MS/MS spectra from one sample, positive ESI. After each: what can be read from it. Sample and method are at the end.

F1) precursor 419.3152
57.070;0.72 [C4H9+] 71.084;0.28 81.070;0.12 93.032;0.06 121.026;0.05 149.023;1.00 [C8H5O3+] 164.064;0.05 171.117;0.06
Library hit: Diisononyl phthalate; C26H42O4; [M+H]+; C(CCCCCC(C)C)OC(=O)c1ccccc1C(=O)OCCCCCCC(C)C. Isomers are not excluded. Belongs to Benzene and substituted derivatives. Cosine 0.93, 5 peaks. RT = 10.3 min

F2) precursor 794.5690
86.096;0.10 [C5H12N+] 95.084;0.04 109.099;0.04 184.073;1.00 185.077;0.17 186.077;0.07 746.475;0.06 794.580;0.04
The ion is C45H81NO8P+. (p = 1.00). RT = 10.3 min

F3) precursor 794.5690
67.056;0.08 79.054;0.14 [C6H7+] 83.084;0.08 86.096;0.36 [C5H12N+] 95.087;0.06 113.096;0.10 [C7H13O+] 124.999;0.15 [C2H6O4P+] 146.979;0.06 166.060;0.12 168.076;0.04 184.074;1.00 185.075;0.03 250.168;0.03 264.064;0.06 [C9H15NO6P+] 270.140;0.05 308.224;0.06 349.249;0.05 [C18H38O4P+] 675.457;0.06
Ion C45H81NO8P+, likely [M+H]+ of C45H80NO8P; structure open. Likely class: Glycerophospholipids. (p = 0.98). RT = 10.3 min

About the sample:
Source: Tunicata
Instrument: 6545 Q-TOF LC/MS
Preparation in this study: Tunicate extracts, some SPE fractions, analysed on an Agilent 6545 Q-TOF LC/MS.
Material: tunicate
Method: Agilent 6545 Q-TOF LC/MS
Title: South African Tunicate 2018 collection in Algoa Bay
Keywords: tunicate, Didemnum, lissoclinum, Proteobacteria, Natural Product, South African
